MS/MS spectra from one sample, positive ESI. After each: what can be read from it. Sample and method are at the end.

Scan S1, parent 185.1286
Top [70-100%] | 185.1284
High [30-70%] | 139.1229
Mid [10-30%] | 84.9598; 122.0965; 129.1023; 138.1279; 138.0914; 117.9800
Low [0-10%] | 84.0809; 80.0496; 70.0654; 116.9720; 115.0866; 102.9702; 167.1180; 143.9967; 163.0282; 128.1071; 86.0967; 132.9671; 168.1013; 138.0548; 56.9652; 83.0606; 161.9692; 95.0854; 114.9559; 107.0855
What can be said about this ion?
Ion formula C9H17N2O2+; adduct and structure open. Observed at 1.3 min.
Assigned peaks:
185.1284 C9H17N2O2+ (precursor)
168.1013 C9H14NO2+ loss of NH3
167.1180 C9H15N2O+ loss of H2O
139.1229 C8H15N2+ loss of CH2O2
138.0914 C8H12NO+ loss of CH5NO
129.1023 C6H13N2O+ loss of C3H4O
128.1071 C7H14NO+ loss of C2H3NO
122.0965 C8H12N+ loss of CH5NO2
115.0866 C5H11N2O+ loss of C4H6O
107.0855 C8H11+ loss of CH6N2O2
95.0854 C7H11+ loss of C2H6N2O2
86.0967 C5H12N+ loss of C4H5NO2
84.0809 C5H10N+ loss of C4H7NO2
83.0606 C4H7N2+ loss of C5H10O2
80.0496 C5H6N+ loss of C4H11NO2
70.0654 C4H8N+ loss of C5H9NO2

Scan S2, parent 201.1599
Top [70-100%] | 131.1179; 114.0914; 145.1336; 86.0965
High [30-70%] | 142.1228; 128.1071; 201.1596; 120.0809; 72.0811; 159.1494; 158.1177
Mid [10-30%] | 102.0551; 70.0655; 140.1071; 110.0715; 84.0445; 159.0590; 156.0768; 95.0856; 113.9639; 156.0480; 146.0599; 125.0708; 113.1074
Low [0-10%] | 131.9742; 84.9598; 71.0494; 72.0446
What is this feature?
Ion C10H21N2O2+, likely [M+H]+ of C10H20N2O2; structure open. Likely class: Carboxylic acids and derivatives. Observed at 1.3 min.
Structure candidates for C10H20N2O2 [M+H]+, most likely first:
0.12 CCC(=O)NCCCCCNC(C)=O (in silico)
0.88 other
Assigned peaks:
201.1596 C10H21N2O2+ (precursor)
159.1494 C8H19N2O+ loss of C2H2O
158.1177 C8H16NO2+ loss of C2H5N
145.1336 C7H17N2O+ loss of C3H4O
142.1228 C8H16NO+ loss of C2H5NO
140.1071 C8H14NO+ loss of C2H7NO
131.1179 C6H15N2O+ loss of C4H6O
128.1071 C7H14NO+ loss of C3H7NO
120.0809 C8H10N+ loss of C2H11NO2
114.0914 C6H12NO+ loss of C4H9NO
113.1074 C6H13N2+ loss of C4H8O2
102.0551 C4H8NO2+ loss of C6H13N
95.0856 C7H11+ loss of C3H10N2O2
86.0965 C5H12N+ loss of C5H9NO2
84.0445 C4H6NO+ loss of C6H15NO
72.0811 C4H10N+ loss of C6H11NO2
72.0446 C3H6NO+ loss of C7H15NO
71.0494 C4H7O+ loss of C6H14N2O
70.0655 C4H8N+ loss of C6H13NO2

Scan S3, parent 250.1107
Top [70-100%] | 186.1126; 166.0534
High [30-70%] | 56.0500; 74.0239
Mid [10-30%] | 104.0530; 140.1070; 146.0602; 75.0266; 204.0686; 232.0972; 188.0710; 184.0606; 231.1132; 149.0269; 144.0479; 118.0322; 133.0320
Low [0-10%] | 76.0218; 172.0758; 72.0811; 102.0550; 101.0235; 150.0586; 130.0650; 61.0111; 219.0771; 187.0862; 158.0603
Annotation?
Ion C10H20NO4S+, likely [M+H]+ of C10H19NO4S; structure open. Likely class: Carboxylic acids and derivatives. Observed at 1.2 min.
Structure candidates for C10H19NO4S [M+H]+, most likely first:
0.12 CCCCC(=O)NC(CCS(C)=O)C(=O)O (in silico)
0.09 CCC(O)CC(=O)NC(CCSC)C(=O)O (in silico)
0.79 other
Assigned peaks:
204.0686 C8H14NO3S+ loss of C2H6O
186.1126 C9H16NO3+ loss of CH4OS
166.0534 C5H12NO3S+ loss of C5H8O
150.0586 C5H12NO2S+ loss of C5H8O2
149.0269 C5H9O3S+ loss of C5H11NO
146.0602 C9H8NO+ loss of CH12O3S
144.0479 C6H10NOS+ loss of C4H10O3
140.1070 C8H14NO+ loss of C2H6O3S
133.0320 C5H9O2S+ loss of C5H11NO2
130.0650 C9H8N+ loss of CH12O4S
118.0322 C4H8NOS+ loss of C6H12O3
104.0530 C4H10NS+ loss of C6H10O4
102.0550 C4H8NO2+ loss of C6H12O2S
101.0235 C4H5O3+ loss of C6H15NOS
76.0218 C2H6NS+ loss of C8H14O4
74.0239 C2H4NO2+ loss of C8H16O2S
72.0811 C4H10N+ loss of C6H10O4S
61.0111 C2H5S+ loss of C8H15NO4
56.0500 C3H6N+ loss of C7H14O4S

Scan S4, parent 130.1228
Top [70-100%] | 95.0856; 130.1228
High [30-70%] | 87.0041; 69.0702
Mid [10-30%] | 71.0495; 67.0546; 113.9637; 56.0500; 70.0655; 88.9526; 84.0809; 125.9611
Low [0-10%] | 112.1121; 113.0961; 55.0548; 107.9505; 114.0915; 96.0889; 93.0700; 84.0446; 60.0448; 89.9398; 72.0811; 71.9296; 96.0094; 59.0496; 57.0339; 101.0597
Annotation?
Ion formula C7H16NO+; adduct and structure open. Observed at 1.2 min.
Assigned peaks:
130.1228 C7H16NO+ (precursor)
114.0915 C6H12NO+ loss of CH4
113.0961 C7H13O+ loss of NH3
112.1121 C7H14N+ loss of H2O
95.0856 C7H11+ loss of H2O + NH3
84.0809 C5H10N+ loss of C2H6O
72.0811 C4H10N+ loss of C3H6O
71.0495 C4H7O+ loss of C3H9N
70.0655 C4H8N+ loss of C3H8O
69.0702 C5H9+ loss of C2H7NO
67.0546 C5H7+ loss of C2H9NO
60.0448 C2H6NO+ loss of C5H10
59.0496 C3H7O+ loss of C4H9N
56.0500 C3H6N+ loss of C4H10O
55.0548 C4H7+ loss of C3H9NO

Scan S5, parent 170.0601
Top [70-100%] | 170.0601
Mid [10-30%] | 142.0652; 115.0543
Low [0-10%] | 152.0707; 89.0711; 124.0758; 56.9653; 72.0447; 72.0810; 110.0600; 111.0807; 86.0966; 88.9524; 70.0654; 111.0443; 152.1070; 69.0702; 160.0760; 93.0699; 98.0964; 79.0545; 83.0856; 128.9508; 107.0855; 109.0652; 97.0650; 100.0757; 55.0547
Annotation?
Ion formula C11H8NO+; adduct and structure open. May be an in-source fragment. Observed at 0.9 min.
Assigned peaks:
170.0601 C11H8NO+ (precursor)
142.0652 C10H8N+ loss of CO
115.0543 C9H7+ loss of C2HNO

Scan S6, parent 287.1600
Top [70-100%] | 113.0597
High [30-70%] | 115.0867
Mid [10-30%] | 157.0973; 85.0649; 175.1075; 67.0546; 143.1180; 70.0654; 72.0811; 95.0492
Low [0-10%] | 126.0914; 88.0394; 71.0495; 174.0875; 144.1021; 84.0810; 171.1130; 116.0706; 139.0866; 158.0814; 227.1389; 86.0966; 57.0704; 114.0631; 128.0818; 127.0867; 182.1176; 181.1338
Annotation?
Ion formula C13H23N2O5+; adduct and structure open. Likely class: Carboxylic acids and derivatives. Observed at 0.9 min.
Assigned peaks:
227.1389 C11H19N2O3+ loss of C2H4O2
175.1075 C7H15N2O3+ loss of C6H8O2
171.1130 C8H15N2O2+ loss of C5H8O3
158.0814 C7H12NO3+ loss of C6H11NO2
157.0973 C7H13N2O2+ loss of C6H10O3
144.1021 C7H14NO2+ loss of C6H9NO3
143.1180 C7H15N2O+ loss of C6H8O4
139.0866 C7H11N2O+ loss of C6H12O4
126.0914 C7H12NO+ loss of C6H11NO4
116.0706 C5H10NO2+ loss of C8H13NO3
115.0867 C5H11N2O+ loss of C8H12O4
113.0597 C6H9O2+ loss of C7H14N2O3
95.0492 C6H7O+ loss of C7H16N2O4
88.0394 C3H6NO2+ loss of C10H17NO3
85.0649 C5H9O+
84.0810 C5H10N+
72.0811 C4H10N+
71.0495 C4H7O+
70.0654 C4H8N+
67.0546 C5H7+

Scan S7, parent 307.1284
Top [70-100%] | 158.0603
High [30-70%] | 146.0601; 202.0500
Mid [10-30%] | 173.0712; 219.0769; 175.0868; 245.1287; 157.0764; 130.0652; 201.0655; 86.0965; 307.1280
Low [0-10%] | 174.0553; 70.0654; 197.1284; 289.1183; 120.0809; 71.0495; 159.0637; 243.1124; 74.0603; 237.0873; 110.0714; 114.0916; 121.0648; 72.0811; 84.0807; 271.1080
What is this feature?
Ion formula probably C15H19N2O5+. Observed at 1.3 min.
Assigned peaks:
307.1280 C15H19N2O5+ (precursor)
289.1183 C15H17N2O4+ loss of H2O
245.1287 C14H17N2O2+ loss of CH2O3
243.1124 C14H15N2O2+ loss of CH2O2 + H2O
219.0769 C11H11N2O3+ loss of C4H8O2
202.0500 C11H8NO3+ loss of C4H11NO2
201.0655 C11H9N2O2+ loss of C4H10O3
175.0868 C10H11N2O+ loss of C5H8O4
174.0553 C10H8NO2+ loss of C5H11NO3
173.0712 C10H9N2O+ loss of C5H10O4
158.0603 C10H8NO+ loss of C5H11NO4
157.0764 C10H9N2+ loss of C5H10O5
146.0601 C9H8NO+ loss of C6H11NO4
130.0652 C9H8N+ loss of C6H11NO5
120.0809 C8H10N+ loss of C7H9NO5
86.0965 C5H12N+
74.0603 C3H8NO+
71.0495 C4H7O+
70.0654 C4H8N+

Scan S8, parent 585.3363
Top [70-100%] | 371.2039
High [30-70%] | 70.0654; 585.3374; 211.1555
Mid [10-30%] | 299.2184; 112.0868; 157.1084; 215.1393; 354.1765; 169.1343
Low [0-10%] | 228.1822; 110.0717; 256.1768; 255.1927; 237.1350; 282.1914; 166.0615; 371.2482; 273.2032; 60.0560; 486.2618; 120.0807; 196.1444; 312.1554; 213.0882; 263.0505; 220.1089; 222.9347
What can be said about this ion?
Ion C25H45N8O8+, likely [M+H]+ of C25H44N8O8; structure open. Likely class: Polypeptides. Observed at 1.4 min.
Structure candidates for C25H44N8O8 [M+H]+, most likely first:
0.16 CC(C)C(NC(=O)C1CCCN1C(=O)C(CC(=O)O)NC(=O)C(NC(=O)C(N)CCCNC(=N)N)C(C)C)C(=O)O (in silico)
0.84 other
Assigned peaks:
585.3374 C25H45N8O8+ (precursor)
371.2039 C15H27N6O5+
354.1765 C15H24N5O5+
299.2184 C13H27N6O2+
256.1768 C11H22N5O2+
255.1927 C11H23N6O+
237.1350 C11H17N4O2+
228.1822 C10H22N5O+
215.1393 C10H19N2O3+
211.1555 C10H19N4O+
169.1343 C9H17N2O+
166.0615 C7H8N3O2+
157.1084 C6H13N4O+
112.0868 C5H10N3+
110.0717 C5H8N3+
70.0654 C4H8N+

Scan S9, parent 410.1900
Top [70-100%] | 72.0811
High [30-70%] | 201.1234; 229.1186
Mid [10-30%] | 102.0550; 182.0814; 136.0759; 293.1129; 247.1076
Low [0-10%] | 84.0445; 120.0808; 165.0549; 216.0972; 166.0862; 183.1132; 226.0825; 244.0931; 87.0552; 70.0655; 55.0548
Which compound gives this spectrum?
Ion C19H28N3O7+, likely [M+H]+ of C19H27N3O7; structure open. Observed at 1.3 min.
Structure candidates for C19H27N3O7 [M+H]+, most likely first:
0.48 Val-Glu-Tyr, CC(C)C(N)C(=O)NC(CCC(=O)O)C(=O)NC(Cc1ccc(O)cc1)C(=O)O
0.08 Glu-Val-Tyr, CC(C)C(NC(=O)C(N)CCC(=O)O)C(=O)NC(Cc1ccc(O)cc1)C(=O)O
0.44 other
Assigned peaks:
293.1129 C14H17N2O5+ loss of C5H11NO2
247.1076 C13H15N2O3+ loss of C6H13NO4
229.1186 C10H17N2O4+ loss of C9H11NO3
226.0825 C9H12N3O4+ loss of C10H16O3
216.0972 C8H14N3O4+ loss of C11H14O3
201.1234 C9H17N2O3+
183.1132 C9H15N2O2+
182.0814 C9H12NO3+
166.0862 C9H12NO2+
165.0549 C9H9O3+
136.0759 C8H10NO+
120.0808 C8H10N+
102.0550 C4H8NO2+
84.0445 C4H6NO+
72.0811 C4H10N+

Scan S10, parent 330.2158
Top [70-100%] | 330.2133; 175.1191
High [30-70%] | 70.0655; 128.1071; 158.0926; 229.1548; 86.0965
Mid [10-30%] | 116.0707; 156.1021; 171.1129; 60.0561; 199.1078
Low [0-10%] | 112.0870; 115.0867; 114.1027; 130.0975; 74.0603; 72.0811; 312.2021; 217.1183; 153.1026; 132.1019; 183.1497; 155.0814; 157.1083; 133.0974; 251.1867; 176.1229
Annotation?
Ion C14H28N5O4+, likely [M+H]+ of C14H27N5O4; structure open. Observed at 1.2 min.
Assigned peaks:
330.2133 C14H28N5O4+ (precursor)
312.2021 C14H26N5O3+ loss of H2O
229.1548 C11H21N2O3+ loss of C3H7N3O
199.1078 C9H15N2O3+ loss of C5H13N3O
175.1191 C6H15N4O2+ loss of C8H13NO2
171.1129 C8H15N2O2+ loss of C6H13N3O2
158.0926 C6H12N3O2+ loss of C8H16N2O2
156.1021 C8H14NO2+ loss of C6H14N4O2
130.0975 C5H12N3O+
128.1071 C7H14NO+
116.0707 C5H10NO2+
115.0867 C5H11N2O+
114.1027 C5H12N3+
112.0870 C5H10N3+
86.0965 C5H12N+
74.0603 C3H8NO+
72.0811 C4H10N+
70.0655 C4H8N+

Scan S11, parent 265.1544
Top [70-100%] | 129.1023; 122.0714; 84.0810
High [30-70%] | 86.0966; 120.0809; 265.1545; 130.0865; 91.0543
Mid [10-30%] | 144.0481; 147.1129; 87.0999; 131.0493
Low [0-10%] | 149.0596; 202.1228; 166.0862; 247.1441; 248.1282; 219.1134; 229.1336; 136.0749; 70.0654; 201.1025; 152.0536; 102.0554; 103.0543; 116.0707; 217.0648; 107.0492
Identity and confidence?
Ion C14H21N2O3+, likely [M+H]+ of C14H20N2O3; structure open. Observed at 1.0 min.
Assigned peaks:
265.1545 C14H21N2O3+ (precursor)
248.1282 C14H18NO3+ loss of NH3
247.1441 C14H19N2O2+ loss of H2O
229.1336 C14H17N2O+ loss of 2 H2O
219.1134 C12H15N2O2+ loss of C2H6O
202.1228 C13H16NO+ loss of CH5NO2
201.1025 C12H13N2O+ loss of C2H8O2
166.0862 C9H12NO2+ loss of C5H9NO
149.0596 C9H9O2+ loss of C5H12N2O
147.1129 C6H15N2O2+ loss of C8H6O
136.0749 C8H10NO+ loss of C6H11NO2
131.0493 C9H7O+ loss of C5H14N2O2
130.0865 C6H12NO2+ loss of C8H9NO
129.1023 C6H13N2O+ loss of C8H8O2
120.0809 C8H10N+ loss of C6H11NO3
116.0707 C5H10NO2+ loss of C9H11NO
107.0492 C7H7O+ loss of C7H14N2O2
103.0543 C8H7+ loss of C6H14N2O3
102.0554 C4H8NO2+ loss of C10H13NO
91.0543 C7H7+ loss of C7H14N2O3
86.0966 C5H12N+ loss of C9H9NO3
84.0810 C5H10N+ loss of C9H11NO3
70.0654 C4H8N+ loss of C10H13NO3

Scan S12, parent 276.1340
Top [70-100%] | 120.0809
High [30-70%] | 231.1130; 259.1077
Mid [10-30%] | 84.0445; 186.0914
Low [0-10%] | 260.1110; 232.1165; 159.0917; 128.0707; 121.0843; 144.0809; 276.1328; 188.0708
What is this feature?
Ion formula C14H18N3O3+; adduct and structure open. Observed at 1.2 min.
Assigned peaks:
276.1328 C14H18N3O3+ (precursor)
259.1077 C14H15N2O3+ loss of NH3
231.1130 C13H15N2O2+ loss of CH3NO
186.0914 C12H12NO+ loss of C2H6N2O2
120.0809 C8H10N+ loss of C6H8N2O3
84.0445 C4H6NO+ loss of C10H12N2O2

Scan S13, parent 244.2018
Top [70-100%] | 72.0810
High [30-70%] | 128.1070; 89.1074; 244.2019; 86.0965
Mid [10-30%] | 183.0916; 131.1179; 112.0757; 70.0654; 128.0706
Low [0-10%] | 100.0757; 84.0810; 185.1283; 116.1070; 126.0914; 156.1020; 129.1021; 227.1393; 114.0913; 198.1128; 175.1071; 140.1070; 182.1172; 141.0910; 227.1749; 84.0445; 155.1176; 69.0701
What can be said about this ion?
Ion C12H26N3O2+, likely [M+H]+ of C12H25N3O2; structure open. Observed at 0.9 min.
Structure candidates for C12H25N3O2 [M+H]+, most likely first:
0.12 CC(=O)NC(CC(C)C)C(=O)NCCCCN (in silico)
0.06 CCC(C)C(NC(C)=O)C(=O)NCCCCN (in silico)
0.82 other
Assigned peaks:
244.2019 C12H26N3O2+ (precursor)
227.1749 C12H23N2O2+ loss of NH3
185.1283 C9H17N2O2+ loss of C3H9N
156.1020 C8H14NO2+ loss of C4H12N2
155.1176 C8H15N2O+ loss of C4H11NO
141.0910 C8H13O2+ loss of C4H13N3
140.1070 C8H14NO+ loss of C4H12N2O
131.1179 C6H15N2O+ loss of C6H11NO
129.1021 C6H13N2O+ loss of C6H13NO
128.1070 C7H14NO+ loss of C5H12N2O
128.0706 C6H10NO2+ loss of C6H16N2
126.0914 C7H12NO+ loss of C5H14N2O
116.1070 C6H14NO+ loss of C6H12N2O
114.0913 C6H12NO+ loss of C6H14N2O
112.0757 C6H10NO+ loss of C6H16N2O
100.0757 C5H10NO+ loss of C7H16N2O
89.1074 C4H13N2+ loss of C8H13NO2
86.0965 C5H12N+ loss of C7H14N2O2
84.0810 C5H10N+ loss of C7H16N2O2
84.0445 C4H6NO+ loss of C8H20N2O
72.0810 C4H10N+ loss of C8H16N2O2
70.0654 C4H8N+ loss of C8H18N2O2

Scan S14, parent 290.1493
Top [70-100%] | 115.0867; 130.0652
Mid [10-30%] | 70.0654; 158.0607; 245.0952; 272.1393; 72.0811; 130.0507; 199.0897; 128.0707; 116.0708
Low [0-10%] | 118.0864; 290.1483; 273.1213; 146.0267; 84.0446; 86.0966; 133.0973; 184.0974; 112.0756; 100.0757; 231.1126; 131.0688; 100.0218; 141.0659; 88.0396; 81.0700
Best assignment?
Ion C15H20N3O3+, likely [M+H]+ of C15H19N3O3; structure open. Observed at 1.2 min.
Structure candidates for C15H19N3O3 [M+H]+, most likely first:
0.20 NCCCC(NC(=O)Cc1c[nH]c2ccccc12)C(=O)O (in silico)
0.80 other
Assigned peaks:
290.1483 C15H20N3O3+ (precursor)
272.1393 C15H18N3O2+ loss of H2O
184.0974 C9H14NO3+ loss of C6H6N2
158.0607 C10H8NO+ loss of C5H12N2O2
133.0973 C5H13N2O2+ loss of C10H7NO
130.0652 C9H8N+ loss of C6H12N2O3
130.0507 C5H8NO3+ loss of C10H12N2
128.0707 C6H10NO2+ loss of C9H10N2O
118.0864 C5H12NO2+ loss of C10H8N2O
116.0708 C5H10NO2+ loss of C10H10N2O
115.0867 C5H11N2O+ loss of C10H9NO2
86.0966 C5H12N+
84.0446 C4H6NO+
72.0811 C4H10N+
70.0654 C4H8N+

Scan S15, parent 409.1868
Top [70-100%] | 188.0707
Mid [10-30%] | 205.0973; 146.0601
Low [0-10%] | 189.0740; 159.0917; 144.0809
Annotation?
Ion formula C22H25N4O4+; adduct and structure open. Likely class: Indoles and derivatives. Observed at 0.9 min.
Structure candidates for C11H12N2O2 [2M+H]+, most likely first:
0.30 Tryptophan, NC(Cc1c[nH]c2ccccc12)C(=O)O
0.70 other
Assigned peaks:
205.0973 C11H13N2O2+
188.0707 C11H10NO2+
146.0601 C9H8NO+

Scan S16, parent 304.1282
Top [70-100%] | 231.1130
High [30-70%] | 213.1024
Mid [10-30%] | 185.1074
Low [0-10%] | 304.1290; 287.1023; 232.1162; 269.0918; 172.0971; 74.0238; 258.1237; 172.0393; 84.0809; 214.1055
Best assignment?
Ion C15H18N3O4+, likely [M+H]+ of C15H17N3O4; structure open. Observed at 1.4 min.
Assigned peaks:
304.1290 C15H18N3O4+ (precursor)
287.1023 C15H15N2O4+ loss of NH3
269.0918 C15H13N2O3+ loss of H2O + NH3
231.1130 C13H15N2O2+ loss of C2H3NO2
213.1024 C13H13N2O+ loss of C2H5NO3
185.1074 C12H13N2+ loss of C3H5NO4

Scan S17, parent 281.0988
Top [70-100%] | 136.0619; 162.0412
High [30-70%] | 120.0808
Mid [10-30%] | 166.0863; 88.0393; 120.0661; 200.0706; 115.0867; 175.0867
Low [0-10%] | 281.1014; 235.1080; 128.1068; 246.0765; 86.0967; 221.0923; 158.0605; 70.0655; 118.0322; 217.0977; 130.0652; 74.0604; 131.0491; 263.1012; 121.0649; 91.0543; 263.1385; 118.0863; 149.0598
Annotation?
Ion C10H13N6O4+, likely [M+H]+ of C10H12N6O4; structure open. Observed at 0.9 min.
Structure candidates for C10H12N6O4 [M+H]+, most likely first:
0.47 3-hydroxy-2-(7H-purin-6-ylcarbamoylamino)butanoic acid, CC(O)C(NC(=O)Nc1ncnc2nc[nH]c12)C(=O)O
0.53 other
Assigned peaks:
281.1014 C10H13N6O4+ (precursor)
162.0412 C6H4N5O+ loss of C4H9NO3
136.0619 C5H6N5+ loss of C5H7NO4
120.0661 C4H10NO3+ loss of C6H3N5O
88.0393 C3H6NO2+ loss of C7H7N5O2
70.0655 C4H8N+

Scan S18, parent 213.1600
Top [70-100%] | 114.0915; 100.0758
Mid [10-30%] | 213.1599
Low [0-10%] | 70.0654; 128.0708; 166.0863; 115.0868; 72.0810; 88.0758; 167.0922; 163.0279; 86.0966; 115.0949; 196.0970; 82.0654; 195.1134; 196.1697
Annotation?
Ion formula C11H21N2O2+; adduct and structure open. Observed at 1.1 min.
Assigned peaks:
213.1599 C11H21N2O2+ (precursor)
128.0708 C6H10NO2+ loss of C5H11N
115.0868 C5H11N2O+ loss of C6H10O
114.0915 C6H12NO+ loss of C5H9NO
100.0758 C5H10NO+ loss of C6H11NO
70.0654 C4H8N+ loss of C7H13NO2

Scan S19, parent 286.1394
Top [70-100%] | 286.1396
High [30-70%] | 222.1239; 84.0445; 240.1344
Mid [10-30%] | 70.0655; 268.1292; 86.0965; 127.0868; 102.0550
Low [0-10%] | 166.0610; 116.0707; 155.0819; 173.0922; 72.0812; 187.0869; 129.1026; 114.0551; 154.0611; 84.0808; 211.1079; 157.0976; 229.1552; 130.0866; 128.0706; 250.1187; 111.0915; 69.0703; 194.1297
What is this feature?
Ion C12H20N3O5+, likely [M+H]+ of C12H19N3O5; structure open. Observed at 1.1 min.
Structure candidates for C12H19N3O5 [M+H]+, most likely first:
0.24 Glycyl-prolyl-hydroxyproline, NCC(=O)N1CCCC1C(=O)N1CC(O)CC1C(=O)O
0.76 other
Assigned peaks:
286.1396 C12H20N3O5+ (precursor)
268.1292 C12H18N3O4+ loss of H2O
240.1344 C11H18N3O3+ loss of CH2O2
222.1239 C11H16N3O2+ loss of CH2O2 + H2O
211.1079 C10H15N2O3+ loss of C2H5NO2
187.0869 C11H11N2O+ loss of CH9NO4
173.0922 C7H13N2O3+ loss of C5H7NO2
166.0610 C7H8N3O2+ loss of C5H12O3
157.0976 C7H13N2O2+ loss of C5H7NO3
155.0819 C7H11N2O2+ loss of C5H9NO3
154.0611 C6H8N3O2+ loss of C6H12O3
130.0866 C6H12NO2+ loss of C6H8N2O3
129.1026 C6H13N2O+ loss of C6H7NO4
128.0706 C6H10NO2+ loss of C6H10N2O3
127.0868 C6H11N2O+ loss of C6H9NO4
116.0707 C5H10NO2+ loss of C7H10N2O3
114.0551 C5H8NO2+ loss of C7H12N2O3
102.0550 C4H8NO2+ loss of C8H12N2O3
86.0965 C5H12N+
84.0808 C5H10N+
84.0445 C4H6NO+
72.0812 C4H10N+
70.0655 C4H8N+

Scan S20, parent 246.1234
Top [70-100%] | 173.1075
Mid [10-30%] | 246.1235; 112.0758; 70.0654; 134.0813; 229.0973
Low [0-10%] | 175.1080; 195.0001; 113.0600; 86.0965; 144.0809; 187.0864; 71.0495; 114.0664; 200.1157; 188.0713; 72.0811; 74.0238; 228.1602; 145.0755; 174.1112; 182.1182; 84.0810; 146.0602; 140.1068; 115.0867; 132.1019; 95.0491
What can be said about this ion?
Ion C13H16N3O2+, likely [M+H]+ of C13H15N3O2; structure open. Observed at 1.0 min.
Structure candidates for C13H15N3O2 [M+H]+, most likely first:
0.13 NCC1NC(C(=O)O)Cc2c1[nH]c1ccccc21 (in silico)
0.05 NC(C(=O)O)C1NCCc2c1[nH]c1ccccc21 (in silico)
0.82 other
Assigned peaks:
246.1235 C13H16N3O2+ (precursor)
229.0973 C13H13N2O2+ loss of NH3
188.0713 C11H10NO2+ loss of C2H6N2
187.0864 C11H11N2O+ loss of C2H5NO
173.1075 C11H13N2+ loss of C2H3NO2
145.0755 C9H9N2+ loss of C4H7NO2
144.0809 C10H10N+ loss of C3H6N2O2
114.0664 C4H8N3O+ loss of C9H8O
113.0600 C6H9O2+ loss of C7H7N3
112.0758 C6H10NO+ loss of C7H6N2O
86.0965 C5H12N+ loss of C8H4N2O2
74.0238 C2H4NO2+ loss of C11H12N2
72.0811 C4H10N+ loss of C9H6N2O2
71.0495 C4H7O+ loss of C9H9N3O
70.0654 C4H8N+ loss of C9H8N2O2

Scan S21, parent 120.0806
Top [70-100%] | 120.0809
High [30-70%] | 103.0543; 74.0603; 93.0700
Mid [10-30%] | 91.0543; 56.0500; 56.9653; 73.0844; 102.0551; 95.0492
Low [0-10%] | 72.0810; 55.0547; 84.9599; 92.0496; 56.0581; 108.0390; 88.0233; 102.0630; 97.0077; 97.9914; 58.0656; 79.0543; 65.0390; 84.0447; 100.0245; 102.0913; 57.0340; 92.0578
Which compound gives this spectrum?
Ion formula C8H10N+; adduct and structure open. Observed at 1.4 min.
Assigned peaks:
120.0809 C8H10N+ (precursor)
103.0543 C8H7+ loss of NH3
93.0700 C7H9+ loss of HCN
92.0496 C6H6N+ loss of C2H4
91.0543 C7H7+ loss of CH3N
79.0543 C6H7+ loss of C2H3N
56.0500 C3H6N+ loss of C5H4
55.0547 C4H7+ loss of C4H3N

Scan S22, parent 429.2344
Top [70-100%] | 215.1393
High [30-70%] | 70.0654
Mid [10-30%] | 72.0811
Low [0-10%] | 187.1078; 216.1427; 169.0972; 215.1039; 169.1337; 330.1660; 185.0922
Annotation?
Ion C19H33N4O7+, likely [M+H]+ of C19H32N4O7; structure open. Observed at 1.4 min.
Structure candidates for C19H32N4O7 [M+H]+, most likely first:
0.22 CC(C)C(N)C(=O)NC(CC(=O)O)C(=O)N1CCCC1C(=O)NC(C(=O)O)C(C)C (in silico)
0.78 other
Assigned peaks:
215.1393 C10H19N2O3+
187.1078 C8H15N2O3+
169.0972 C8H13N2O2+
72.0811 C4H10N+
70.0654 C4H8N+

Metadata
Source given for the study: environmental samples
Acquired on: Q Exactive
Preparation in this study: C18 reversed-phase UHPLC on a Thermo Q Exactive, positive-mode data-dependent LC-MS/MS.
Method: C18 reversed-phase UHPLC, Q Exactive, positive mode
Study: EMP 500 Metabolomics
